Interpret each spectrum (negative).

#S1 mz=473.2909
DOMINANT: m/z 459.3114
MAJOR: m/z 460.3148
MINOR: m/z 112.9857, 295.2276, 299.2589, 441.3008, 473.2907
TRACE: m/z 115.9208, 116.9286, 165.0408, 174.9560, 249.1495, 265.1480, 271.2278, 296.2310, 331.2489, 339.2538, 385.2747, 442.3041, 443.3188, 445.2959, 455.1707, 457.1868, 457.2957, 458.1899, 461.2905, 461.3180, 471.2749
Not annotated.

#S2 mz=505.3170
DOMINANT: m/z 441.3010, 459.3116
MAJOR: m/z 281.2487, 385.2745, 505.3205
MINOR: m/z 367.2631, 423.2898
The ion is C29H45O7-. Confidence 1.00.
Peak formulas, by exact mass: 281.2487 C18H33O2- | 385.2745 C25H37O3- (C4H8O4 lost) | 423.2898 C28H39O3- (CH6O4 lost) | 441.3010 C28H41O4- (CH2O2 + H2O lost) | 459.3116 C28H43O5- (CH2O2 lost) | 505.3205 C29H45O7- (precursor)

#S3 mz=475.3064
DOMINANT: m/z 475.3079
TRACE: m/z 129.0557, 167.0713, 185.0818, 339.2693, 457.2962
The ion is C28H43O6-. Likely class: Steroids and steroid derivatives. Confidence 1.00.
Peak formulas, by exact mass: 129.0557 C6H9O3- | 167.0713 C9H11O3- | 185.0818 C9H13O4- | 339.2693 C24H35O- (C4H8O5 lost) | 457.2962 C28H41O5- (H2O lost) | 475.3079 C28H43O6- (precursor)

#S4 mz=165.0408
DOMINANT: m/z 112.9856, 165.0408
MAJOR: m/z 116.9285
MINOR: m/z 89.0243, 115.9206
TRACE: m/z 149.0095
No confident match or formula.

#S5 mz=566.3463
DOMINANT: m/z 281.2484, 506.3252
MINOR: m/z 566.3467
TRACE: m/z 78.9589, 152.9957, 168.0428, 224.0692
lysophosphatidylcholine; LPC 18:1; C26H52NO7P; [M+HCOO]-.
Peak formulas, by exact mass: 224.0692 C7H15NO5P- | 281.2484 C18H33O2- | 506.3252 C25H49NO7P- (C2H4O2 lost) | 566.3467 C27H53NO9P- (precursor)

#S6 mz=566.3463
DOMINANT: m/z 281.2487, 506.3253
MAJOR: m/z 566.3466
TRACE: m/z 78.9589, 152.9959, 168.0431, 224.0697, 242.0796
Lipid: LPC 18:1 (C26H52NO7P, [M+HCOO]-).
Peak formulas, by exact mass: 224.0697 C7H15NO5P- | 281.2487 C18H33O2- | 506.3253 C25H49NO7P- (C2H4O2 lost) | 566.3466 C27H53NO9P- (precursor)

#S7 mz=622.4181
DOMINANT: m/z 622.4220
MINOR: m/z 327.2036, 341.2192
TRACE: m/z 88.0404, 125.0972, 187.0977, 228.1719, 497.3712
C32H56N5O7-; most likely C32H57N5O7 as [M-H]-. No structure assigned. Confidence 0.97.
Peak formulas, by exact mass: 88.0404 C3H6NO2- | 125.0972 C8H13O- | 187.0977 C9H15O4- | 228.1719 C11H22N3O2- | 327.2036 C15H27N4O4- | 341.2192 C16H29N4O4- | 497.3712 C26H49N4O5- (C6H7NO2 lost) | 622.4220 C32H56N5O7- (precursor)

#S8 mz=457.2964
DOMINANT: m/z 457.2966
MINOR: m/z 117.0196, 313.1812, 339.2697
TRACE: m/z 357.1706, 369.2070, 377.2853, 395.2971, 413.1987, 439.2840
The ion is C28H41O5-. Confidence 0.98.
Peak formulas, by exact mass: 117.0196 C4H5O4- | 313.1812 C20H25O3- (C8H16O2 lost) | 339.2697 C24H35O- (C4H6O4 lost) | 357.1706 C21H25O5- (C7H16 lost) | 369.2070 C23H29O4- (C5H12O lost) | 377.2853 C27H37O- (CH4O4 lost) | 457.2966 C28H41O5- (precursor)
